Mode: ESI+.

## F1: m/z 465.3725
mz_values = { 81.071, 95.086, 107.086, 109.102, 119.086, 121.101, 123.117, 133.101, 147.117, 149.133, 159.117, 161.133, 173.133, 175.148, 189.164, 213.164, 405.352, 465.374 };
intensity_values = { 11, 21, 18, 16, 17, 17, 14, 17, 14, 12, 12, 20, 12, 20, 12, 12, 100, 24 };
ion = ["C6H9+", "C7H11+", "C8H11+", "C8H13+", "C9H11+", "", "C9H15+", "", "C11H15+", "C11H17+", "C12H15+", "C12H17+", "C13H17+", "C13H19+", "C14H21+", "C16H21+", "C30H45+ loss of C2H4O2", "C32H49O2+ (precursor)"]
Interpretation: The ion is C32H49O2+. (p = 0.99). It comes off at 7.1 min.

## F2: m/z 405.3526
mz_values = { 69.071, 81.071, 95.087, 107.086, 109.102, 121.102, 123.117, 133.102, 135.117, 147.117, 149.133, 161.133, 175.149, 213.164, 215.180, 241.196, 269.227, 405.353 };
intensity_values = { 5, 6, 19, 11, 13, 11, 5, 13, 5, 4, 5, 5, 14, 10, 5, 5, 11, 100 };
ion = ["C5H9+", "C6H9+", "C7H11+", "C8H11+", "C8H13+", "", "C9H15+", "", "C10H15+", "C11H15+", "C11H17+", "C12H17+", "C13H19+", "C16H21+", "C16H23+", "C18H25+", "C20H29+", "C30H45+ (precursor)"]
Interpretation: The ion is C30H45+. May be an in-source fragment. (p = 0.94). It comes off at 7.1 min.

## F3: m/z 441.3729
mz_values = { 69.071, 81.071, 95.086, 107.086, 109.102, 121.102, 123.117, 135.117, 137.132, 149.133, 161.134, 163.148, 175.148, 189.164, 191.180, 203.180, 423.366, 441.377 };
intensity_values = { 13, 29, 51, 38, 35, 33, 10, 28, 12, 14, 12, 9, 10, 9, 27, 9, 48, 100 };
ion = ["C5H9+", "C6H9+", "C7H11+", "C8H11+", "C8H13+", "", "C9H15+", "C10H15+", "C10H17+", "C11H17+", "C12H17+", "C12H19+", "", "C14H21+", "C14H23+", "C15H23+", "C30H47O+ loss of H2O", "C30H49O2+ (precursor)"]
Interpretation: The ion is C30H49O2+. Class: Prenol lipids. (p = 1.00). It comes off at 6.5 min.

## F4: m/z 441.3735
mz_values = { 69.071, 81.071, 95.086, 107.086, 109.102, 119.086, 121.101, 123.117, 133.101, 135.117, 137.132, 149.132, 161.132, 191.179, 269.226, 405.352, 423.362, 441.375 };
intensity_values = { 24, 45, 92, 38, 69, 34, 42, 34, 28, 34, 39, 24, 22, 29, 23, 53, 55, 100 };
ion = ["C5H9+", "C6H9+", "C7H11+", "C8H11+", "C8H13+", "C9H11+", "", "C9H15+", "", "C10H15+", "C10H17+", "C11H17+", "", "C14H23+", "C20H29+", "C30H45+ loss of 2 H2O", "C30H47O+ loss of H2O", "C30H49O2+ (precursor)"]
Interpretation: Ion C30H49O2+, likely [M+H]+ of C30H48O2; structure open. Class: Prenol lipids. (p = 0.78). It comes off at 6.5 min.
Possible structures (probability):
Soyaspongenol C, CC1(C)C=CC2(C)CCC3(C)C(=CCC4C5(C)CCC(O)C(C)(CO)C5CCC43C)C2C1 as [M+H]+, p=0.20
soyasapogenol B, CC1(C)CC(O)C2(C)CCC3(C)C(=CCC4C5(C)CCC(O)C(C)(CO)C5CCC43C)C2C1 as [M+H-H2O]+, p=0.08
CC1C(=O)CCC2C1(C)CCC1C2(C)CCC2(C)C3CC(C)(CO)CCC3(CO)CCC12C as [M+H-H2O]+, p=0.03
something else, p=0.69

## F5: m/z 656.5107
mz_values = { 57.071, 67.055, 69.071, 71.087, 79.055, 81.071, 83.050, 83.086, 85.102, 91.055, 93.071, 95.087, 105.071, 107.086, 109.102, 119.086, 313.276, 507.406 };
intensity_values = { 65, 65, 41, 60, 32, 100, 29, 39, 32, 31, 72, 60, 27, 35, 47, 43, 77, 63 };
ion = ["C4H9+", "C5H7+", "C5H9+", "C5H11+", "C6H7+", "C6H9+", "C5H7O+", "C6H11+", "C6H13+", "C7H7+", "C7H9+", "C7H11+", "C8H9+", "C8H11+", "C8H13+", "C9H11+", "C19H37O3+", "C31H55O5+"]
Interpretation: Ion C37H70NO8+, likely [M+NH4]+ of C37H66O8; structure open. (p = 0.98). It comes off at 7.1 min.
Possible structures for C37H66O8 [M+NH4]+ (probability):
CCCCCCCCCCCCCCCC(=O)OCC(O)COC(=O)CC=CCC1C(O)CC(O)C1C=CC(O)CCCCC, p=0.08
Bullatalicin, CCCCCCCCCCC(O)C1CCC(C(O)CCC(O)C2CCC(CCCCCCCC(O)CC3=CC(C)OC3=O)O2)O1, p=0.04
something else, p=0.88

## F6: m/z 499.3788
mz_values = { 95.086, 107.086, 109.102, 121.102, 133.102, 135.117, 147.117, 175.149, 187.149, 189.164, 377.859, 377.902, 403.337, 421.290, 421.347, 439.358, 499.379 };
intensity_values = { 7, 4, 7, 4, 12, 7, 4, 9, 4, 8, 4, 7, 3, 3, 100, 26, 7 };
ion = ["C7H11+", "", "C8H13+", "", "", "C10H15+", "", "C13H19+", "", "C14H21+", "", "", "", "", "C30H45O+ loss of C2H6O3", "C30H47O2+ loss of C2H4O2", "C32H51O4+ (precursor)"]
Interpretation: The ion is C32H51O4+. (p = 1.00). It comes off at 6.8 min.

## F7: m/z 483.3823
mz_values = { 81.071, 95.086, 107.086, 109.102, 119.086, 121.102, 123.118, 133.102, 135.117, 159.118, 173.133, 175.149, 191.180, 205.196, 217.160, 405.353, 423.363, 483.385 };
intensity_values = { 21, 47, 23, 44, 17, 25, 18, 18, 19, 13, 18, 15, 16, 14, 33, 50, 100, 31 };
ion = ["C6H9+", "C7H11+", "C8H11+", "C8H13+", "C9H11+", "", "C9H15+", "", "C10H15+", "C12H15+", "C13H17+", "C13H19+", "C14H23+", "C15H25+", "C15H21O+", "C30H45+ loss of C2H6O3", "C30H47O+ loss of C2H4O2", "C32H51O3+ (precursor)"]
Interpretation: Ion C32H51O3+, likely [M+H]+ of C32H50O3; structure open. Class: Prenol lipids. (p = 0.76). It comes off at 7.0 min.

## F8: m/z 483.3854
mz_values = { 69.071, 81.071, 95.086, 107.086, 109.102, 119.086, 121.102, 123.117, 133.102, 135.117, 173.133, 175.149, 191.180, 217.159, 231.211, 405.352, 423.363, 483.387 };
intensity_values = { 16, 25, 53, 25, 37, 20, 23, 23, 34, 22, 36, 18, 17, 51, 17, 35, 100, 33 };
ion = ["C5H9+", "C6H9+", "C7H11+", "C8H11+", "C8H13+", "C9H11+", "", "C9H15+", "", "C10H15+", "C13H17+", "C13H19+", "C14H23+", "C15H21O+", "C17H27+", "C30H45+ loss of C2H6O3", "C30H47O+ loss of C2H4O2", "C32H51O3+ (precursor)"]
Interpretation: Ion C32H51O3+, likely [M+H]+ of C32H50O3; structure open. Class: Prenol lipids. (p = 0.75). It comes off at 7.1 min.

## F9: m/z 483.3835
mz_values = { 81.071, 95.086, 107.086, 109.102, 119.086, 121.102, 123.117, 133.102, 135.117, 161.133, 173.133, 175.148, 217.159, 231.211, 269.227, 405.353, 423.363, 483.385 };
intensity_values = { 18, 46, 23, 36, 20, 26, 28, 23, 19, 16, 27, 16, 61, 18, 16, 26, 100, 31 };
ion = ["C6H9+", "C7H11+", "C8H11+", "C8H13+", "C9H11+", "", "C9H15+", "", "C10H15+", "C12H17+", "C13H17+", "C13H19+", "C15H21O+", "C17H27+", "C20H29+", "C30H45+ loss of C2H6O3", "C30H47O+ loss of C2H4O2", "C32H51O3+ (precursor)"]
Interpretation: Ion C32H51O3+, likely [M+H]+ of C32H50O3; structure open. (p = 0.75). It comes off at 7.1 min.

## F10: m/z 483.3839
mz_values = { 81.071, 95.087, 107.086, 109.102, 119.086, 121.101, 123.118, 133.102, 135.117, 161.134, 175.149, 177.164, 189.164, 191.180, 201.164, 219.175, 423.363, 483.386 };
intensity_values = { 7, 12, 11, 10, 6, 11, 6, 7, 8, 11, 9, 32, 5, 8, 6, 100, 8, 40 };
ion = ["C6H9+", "C7H11+", "C8H11+", "C8H13+", "C9H11+", "", "C9H15+", "", "C10H15+", "C12H17+", "C13H19+", "C13H21+", "C14H21+", "C14H23+", "C15H21+", "C15H23O+", "C30H47O+ loss of C2H4O2", "C32H51O3+ (precursor)"]
Interpretation: Ion C32H51O3+, likely [M+H]+ of C32H50O3; structure open. (p = 0.94). It comes off at 7.0 min.

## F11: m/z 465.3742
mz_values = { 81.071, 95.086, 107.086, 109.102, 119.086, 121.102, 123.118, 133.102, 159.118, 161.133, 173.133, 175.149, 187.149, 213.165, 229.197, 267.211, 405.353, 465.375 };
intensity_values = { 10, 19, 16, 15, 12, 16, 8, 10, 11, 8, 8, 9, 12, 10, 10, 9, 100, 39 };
ion = ["C6H9+", "C7H11+", "C8H11+", "C8H13+", "C9H11+", "", "C9H15+", "", "C12H15+", "C12H17+", "C13H17+", "C13H19+", "C14H19+", "C16H21+", "C17H25+", "C20H27+", "C30H45+ loss of C2H4O2", "C32H49O2+ (precursor)"]
Interpretation: The ion is C32H49O2+. (p = 0.99). It comes off at 7.0 min.

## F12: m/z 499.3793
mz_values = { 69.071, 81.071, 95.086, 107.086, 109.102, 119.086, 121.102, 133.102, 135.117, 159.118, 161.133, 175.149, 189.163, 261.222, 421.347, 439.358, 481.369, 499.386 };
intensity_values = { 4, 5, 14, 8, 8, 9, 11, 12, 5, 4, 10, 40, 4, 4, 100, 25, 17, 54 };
ion = ["C5H9+", "C6H9+", "C7H11+", "C8H11+", "C8H13+", "C9H11+", "", "", "C10H15+", "C12H15+", "C12H17+", "C13H19+", "C14H21+", "", "C30H45O+ loss of C2H6O3", "C30H47O2+ loss of C2H4O2", "", "C32H51O4+ (precursor)"]
Interpretation: [M+H]+ of C32H50O4. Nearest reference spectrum 2a-Acetoxy-3,22-stictandione, CC(=O)OC1CC2(C)C(CCC3(C)C2CCC2C4(C)CCC(C)(C)C(=O)C4CCC23C)C(C)(C)C1=O; the fit is partial, so an isomer is as likely. It comes off at 6.8 min.

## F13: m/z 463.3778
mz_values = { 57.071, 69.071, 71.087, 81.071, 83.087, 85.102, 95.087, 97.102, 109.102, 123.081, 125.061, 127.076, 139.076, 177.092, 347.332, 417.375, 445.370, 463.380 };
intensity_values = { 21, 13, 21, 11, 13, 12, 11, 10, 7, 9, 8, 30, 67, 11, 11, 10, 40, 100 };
ion = ["", "", "", "C6H9+", "C6H11+", "C6H13+", "C7H11+", "C7H13+", "C8H13+", "C8H11O+", "C7H9O2+", "C7H11O2+", "C8H11O2+", "C11H13O2+", "C24H43O+", "C28H49O2+ loss of CH2O2", "C29H49O3+ loss of H2O", "C29H51O4+ (precursor)"]
Interpretation: The ion is C29H51O4+. (p = 0.98). It comes off at 7.2 min.

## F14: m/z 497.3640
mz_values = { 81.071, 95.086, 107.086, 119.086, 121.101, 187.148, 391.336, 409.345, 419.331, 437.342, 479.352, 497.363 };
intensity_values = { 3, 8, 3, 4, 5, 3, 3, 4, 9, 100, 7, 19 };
ion = ["", "C7H11+", "", "", "", "", "", "", "C30H43O+ loss of C2H6O3", "C30H45O2+ loss of C2H4O2", "C32H47O3+ loss of H2O", "C32H49O4+ (precursor)"]
Interpretation: The ion is C32H49O4+. (p = 1.00). It comes off at 6.7 min.

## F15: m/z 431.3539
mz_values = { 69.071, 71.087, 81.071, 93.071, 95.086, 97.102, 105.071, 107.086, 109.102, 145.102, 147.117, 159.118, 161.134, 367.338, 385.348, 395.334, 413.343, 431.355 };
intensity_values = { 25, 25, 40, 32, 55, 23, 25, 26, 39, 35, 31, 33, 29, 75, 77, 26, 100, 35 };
ion = ["C5H9+", "C5H11+", "C6H9+", "C7H9+", "C7H11+", "C7H13+", "C8H9+", "C8H11+", "C8H13+", "C11H13+", "C11H15+", "C12H15+", "C12H17+", "C27H43+ loss of CH2O2 + H2O", "C27H45O+ loss of CH2O2", "C28H43O+ loss of 2 H2O", "C28H45O2+ loss of H2O", "C28H47O3+ (precursor)"]
Interpretation: The ion is C28H47O3+. Class: Steroids and steroid derivatives. (p = 0.99). It comes off at 6.7 min.

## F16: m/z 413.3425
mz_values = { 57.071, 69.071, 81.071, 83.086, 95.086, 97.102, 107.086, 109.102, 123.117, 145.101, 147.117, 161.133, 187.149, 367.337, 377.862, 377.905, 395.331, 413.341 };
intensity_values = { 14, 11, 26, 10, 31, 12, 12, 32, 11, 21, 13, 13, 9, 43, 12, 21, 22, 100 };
ion = ["C4H9+", "C5H9+", "C6H9+", "C6H11+", "C7H11+", "C7H13+", "C8H11+", "C8H13+", "C9H15+", "C11H13+", "C11H15+", "C12H17+", "C14H19+", "C27H43+ loss of CH2O2", "", "", "C28H43O+ loss of H2O", "C28H45O2+ (precursor)"]
Interpretation: Best ion formula, uncertain: C28H45O2+. (p = 0.74). It comes off at 6.6 min.

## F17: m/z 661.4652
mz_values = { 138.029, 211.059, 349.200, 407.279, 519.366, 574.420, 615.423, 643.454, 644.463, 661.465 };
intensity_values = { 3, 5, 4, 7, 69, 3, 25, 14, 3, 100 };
ion = ["", "C8H12NaO5+", "C18H30NaO5+", "", "C29H52NaO6+", "", "C35H60NaO7+ loss of C2H6O", "C37H64NaO7+ loss of H2O", "", "C37H66NaO8+ (precursor)"]
Interpretation: Ion C37H66NaO8+, likely [M+Na]+ of C37H66O8; structure open. Class: Fatty Acyls. (p = 0.94). It comes off at 6.9 min.
Possible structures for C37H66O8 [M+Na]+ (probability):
CCCCCCCCCCCCCCCC(=O)OCC(O)COC(=O)CC=CCC1C(O)CC(O)C1C=CC(O)CCCCC, p=0.09
Bullatalicin, CCCCCCCCCCC(O)C1CCC(C(O)CCC(O)C2CCC(CCCCCCCC(O)CC3=CC(C)OC3=O)O2)O1, p=0.07
CCCCCCCCCCCCCCCC(=O)OC(CO)COC(=O)CC=CCC1C(O)CC(O)C1C=CC(O)CCCCC, p=0.05
something else, p=0.79

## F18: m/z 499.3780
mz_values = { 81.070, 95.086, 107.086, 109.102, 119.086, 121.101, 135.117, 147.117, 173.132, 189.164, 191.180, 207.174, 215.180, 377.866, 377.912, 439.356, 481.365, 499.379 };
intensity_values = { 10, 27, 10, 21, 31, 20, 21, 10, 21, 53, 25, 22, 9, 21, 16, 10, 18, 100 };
ion = ["C6H9+", "C7H11+", "C8H11+", "C8H13+", "C9H11+", "", "C10H15+", "C11H15+", "C13H17+", "C14H21+", "C14H23+", "C14H23O+", "C16H23+", "", "", "", "", "C32H51O4+ (precursor)"]
Interpretation: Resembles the [M+H]+ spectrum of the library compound (CC(=O)OC(C)(C)C1CCC(C)(C2CCC3(C)C2CCC2C4(C)CCC(O)C(C)(C)C4CCC23C)O1, m/z 503.4095); the precursor differs by -H4. Likely C32H50O4, observed as [M+H]+. Treat the relationship as a lead only. It comes off at 6.5 min.

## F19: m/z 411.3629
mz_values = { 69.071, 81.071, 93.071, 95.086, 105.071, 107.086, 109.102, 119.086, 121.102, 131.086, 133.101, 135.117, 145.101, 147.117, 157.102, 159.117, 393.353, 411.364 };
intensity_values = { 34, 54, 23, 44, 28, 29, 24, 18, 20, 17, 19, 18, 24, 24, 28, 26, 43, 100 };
ion = ["C5H9+", "C6H9+", "C7H9+", "C7H11+", "C8H9+", "C8H11+", "C8H13+", "C9H11+", "", "C10H11+", "", "C10H15+", "C11H13+", "C11H15+", "C12H13+", "C12H15+", "C29H45+ loss of H2O", "C29H47O+ (precursor)"]
Interpretation: The ion is C29H47O+. Class: Steroids and steroid derivatives. (p = 1.00). It comes off at 6.5 min.

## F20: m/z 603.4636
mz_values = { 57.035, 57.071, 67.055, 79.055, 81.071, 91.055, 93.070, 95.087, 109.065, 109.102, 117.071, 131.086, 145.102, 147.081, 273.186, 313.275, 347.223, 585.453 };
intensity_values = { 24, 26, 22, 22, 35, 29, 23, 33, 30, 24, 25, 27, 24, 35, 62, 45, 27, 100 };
ion = ["C3H5O+", "C4H9+", "C5H7+", "C6H7+", "C6H9+", "C7H7+", "C7H9+", "C7H11+", "C7H9O+", "C8H13+", "C9H9+", "C10H11+", "C11H13+", "C10H11O+", "C18H25O2+", "C19H37O3+", "C21H31O4+", "C37H61O5+ loss of H2O"]
Interpretation: The ion is C37H63O6+. (p = 0.94). It comes off at 7.0 min.

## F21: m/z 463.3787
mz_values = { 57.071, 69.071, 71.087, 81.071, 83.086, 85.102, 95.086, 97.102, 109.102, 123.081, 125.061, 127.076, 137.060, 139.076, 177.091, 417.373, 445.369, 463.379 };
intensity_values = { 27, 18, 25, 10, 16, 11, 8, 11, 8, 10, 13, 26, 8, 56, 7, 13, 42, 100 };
ion = ["C4H9+", "C5H9+", "C5H11+", "C6H9+", "C6H11+", "C6H13+", "C7H11+", "C7H13+", "C8H13+", "C8H11O+", "C7H9O2+", "C7H11O2+", "C8H9O2+", "C8H11O2+", "C11H13O2+", "C28H49O2+ loss of CH2O2", "C29H49O3+ loss of H2O", "C29H51O4+ (precursor)"]
Interpretation: The ion is C29H51O4+. (p = 0.98). It comes off at 7.1 min.
Possible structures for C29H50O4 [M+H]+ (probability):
CC1=C(C)C(=O)C2(CCC(C)(O)CCCC(C)CCCC(C)CCCC(C)C)OC2(C)C1=O, p=0.13
Alpha-Tocospiro A, CC(=O)C1(O)C(C)=C(C)C(=O)C12CCC(C)(CCCC(C)CCCC(C)CCCC(C)C)O2, p=0.13
CC1=C(CCC(C)(O)CCCC(C)CCCC(C)CCCC(C)C)C(=O)C2(C)OC2(C)C1=O, p=0.10
CC1=C2CCC(C)(CCCC(C)CCCC(C)CCCC(C)C)OC23OC3(C)C(C)(O)C1=O, p=0.08
CC1=C(C)C(=O)C2(C)OC(C)(CCCC(C)CCCC(C)CCCC(C)C)CCC2(O)C1=O, p=0.07
something else, p=0.49

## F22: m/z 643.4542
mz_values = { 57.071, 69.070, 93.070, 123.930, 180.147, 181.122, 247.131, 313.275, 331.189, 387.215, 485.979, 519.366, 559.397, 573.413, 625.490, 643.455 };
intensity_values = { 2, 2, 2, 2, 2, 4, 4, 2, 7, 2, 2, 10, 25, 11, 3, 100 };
ion = ["C4H9+", "C5H9+", "C7H9+", "", "", "C11H17O2+", "C13H20NaO3+", "C19H37O3+", "C18H28NaO4+", "C21H32NaO5+", "", "C29H52NaO6+", "C32H56NaO6+ loss of C5H8O", "C33H58NaO6+ loss of C4H6O", "", "C37H64NaO7+ (precursor)"]
Interpretation: The ion is C37H64NaO7+. Another ion of the same compound would help confirm this. (p = 0.96). It comes off at 7.1 min.

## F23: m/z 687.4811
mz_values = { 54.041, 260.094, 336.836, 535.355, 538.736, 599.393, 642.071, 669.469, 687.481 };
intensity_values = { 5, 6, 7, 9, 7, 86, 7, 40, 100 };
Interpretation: No confident match or formula. It comes off at 6.6 min.

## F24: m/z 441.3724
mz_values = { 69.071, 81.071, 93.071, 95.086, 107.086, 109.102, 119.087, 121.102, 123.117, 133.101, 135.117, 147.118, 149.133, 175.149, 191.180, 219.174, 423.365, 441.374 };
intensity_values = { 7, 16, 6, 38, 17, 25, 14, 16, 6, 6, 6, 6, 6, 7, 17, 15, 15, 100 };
ion = ["C5H9+", "C6H9+", "C7H9+", "C7H11+", "C8H11+", "C8H13+", "C9H11+", "", "C9H15+", "", "C10H15+", "C11H15+", "C11H17+", "C13H19+", "C14H23+", "", "C30H47O+ loss of H2O", "C30H49O2+ (precursor)"]
Interpretation: Ion C30H49O2+, likely [M+H]+ of C30H48O2; structure open. Class: Prenol lipids. (p = 0.81). It comes off at 6.6 min.
Possible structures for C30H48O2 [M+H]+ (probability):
allobetulone, CC1(C)CCC23CCC4(C)C(CCC5C6(C)CCC(=O)C(C)(C)C6CCC54C)C2C1OC3, p=0.08
Canophyllal, CC1C(=O)CCC2C1(C)CCC1C2(C)CCC2(C)C3CC(C)(C)CCC3(C=O)CCC12C, p=0.06
something else, p=0.86

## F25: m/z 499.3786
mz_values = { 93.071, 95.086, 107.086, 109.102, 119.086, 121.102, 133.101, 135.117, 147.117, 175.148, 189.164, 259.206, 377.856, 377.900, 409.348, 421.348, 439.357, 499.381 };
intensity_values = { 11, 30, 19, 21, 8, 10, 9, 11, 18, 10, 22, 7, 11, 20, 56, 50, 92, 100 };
ion = ["C7H9+", "C7H11+", "C8H11+", "C8H13+", "C9H11+", "", "", "C10H15+", "C11H15+", "C13H19+", "C14H21+", "C18H27O+", "", "", "C29H45O+ loss of C3H6O3", "C30H45O+ loss of C2H6O3", "C30H47O2+ loss of C2H4O2", "C32H51O4+ (precursor)"]
Interpretation: The ion is C32H51O4+. Class: Prenol lipids. (p = 0.99). It comes off at 6.5 min.

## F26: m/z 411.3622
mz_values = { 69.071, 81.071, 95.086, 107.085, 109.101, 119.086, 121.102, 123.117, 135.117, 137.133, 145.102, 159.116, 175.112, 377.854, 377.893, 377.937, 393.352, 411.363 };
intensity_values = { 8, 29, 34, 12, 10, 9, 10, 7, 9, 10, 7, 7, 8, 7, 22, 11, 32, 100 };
ion = ["C5H9+", "C6H9+", "C7H11+", "C8H11+", "C8H13+", "C9H11+", "", "C9H15+", "C10H15+", "C10H17+", "C11H13+", "", "C12H15O+", "", "", "", "C29H45+ loss of H2O", "C29H47O+ (precursor)"]
Interpretation: The ion is C29H47O+. Class: Steroids and steroid derivatives. (p = 0.99). It comes off at 7.2 min.

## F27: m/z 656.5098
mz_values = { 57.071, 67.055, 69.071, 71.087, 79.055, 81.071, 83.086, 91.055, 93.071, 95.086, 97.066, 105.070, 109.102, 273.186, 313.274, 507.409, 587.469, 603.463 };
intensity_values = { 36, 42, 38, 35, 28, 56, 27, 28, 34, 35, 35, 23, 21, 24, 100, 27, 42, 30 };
ion = ["C4H9+", "C5H7+", "C5H9+", "C5H11+", "C6H7+", "C6H9+", "C6H11+", "C7H7+", "C7H9+", "C7H11+", "C6H9O+", "C8H9+", "C8H13+", "C18H25O2+", "C19H37O3+", "C34H53NO2+•", "", "C37H63O6+ loss of 2 H2O + NH3"]
Interpretation: The ion is C37H70NO8+. Class: Fatty Acyls. (p = 0.99). It comes off at 7.0 min.

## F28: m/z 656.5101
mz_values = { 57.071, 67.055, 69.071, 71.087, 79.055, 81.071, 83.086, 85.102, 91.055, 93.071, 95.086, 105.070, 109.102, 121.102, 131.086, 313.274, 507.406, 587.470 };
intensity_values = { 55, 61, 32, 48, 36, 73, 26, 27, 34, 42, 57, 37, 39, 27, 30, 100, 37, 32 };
ion = ["C4H9+", "C5H7+", "C5H9+", "C5H11+", "C6H7+", "C6H9+", "C6H11+", "C6H13+", "C7H7+", "C7H9+", "C7H11+", "C8H9+", "C8H13+", "", "C10H11+", "C19H37O3+", "C31H55O5+", ""]
Interpretation: Ion C37H70NO8+, likely [M+NH4]+ of C37H66O8; structure open. (p = 0.97). It comes off at 6.9 min.

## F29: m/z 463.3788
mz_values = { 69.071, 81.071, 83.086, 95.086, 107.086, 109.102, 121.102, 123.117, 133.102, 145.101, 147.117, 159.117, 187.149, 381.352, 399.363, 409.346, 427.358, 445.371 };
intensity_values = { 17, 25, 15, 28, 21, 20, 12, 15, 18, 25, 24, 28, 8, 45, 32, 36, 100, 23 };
ion = ["C5H9+", "C6H9+", "C6H11+", "C7H11+", "C8H11+", "C8H13+", "", "C9H15+", "", "C11H13+", "C11H15+", "C12H15+", "C14H19+", "", "C28H47O+ loss of CH2O2 + H2O", "C29H45O+ loss of 3 H2O", "C29H47O2+ loss of 2 H2O", "C29H49O3+ loss of H2O"]
Interpretation: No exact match. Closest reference: cholestan-6-oxo-3,5-diol (LMST01010126), CC(C)CCCC(C)C1CCC2C3CC(=O)C4(O)CC(O)CCC4(C)C3CCC12C ([M+H]+ 419.3520), shifted by +44.0262 (+C2H4O). That gives C29H50O4 ([M+H]+). The formula is firmer than the structure. It comes off at 6.9 min.

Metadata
Source: Marsdenia verrucosa
Instrument: Q Exactive
Preparation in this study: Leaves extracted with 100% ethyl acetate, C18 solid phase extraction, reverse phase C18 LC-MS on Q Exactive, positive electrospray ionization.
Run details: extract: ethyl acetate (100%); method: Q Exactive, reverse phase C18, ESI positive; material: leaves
Title: sdiv ecometabolomics toydataset
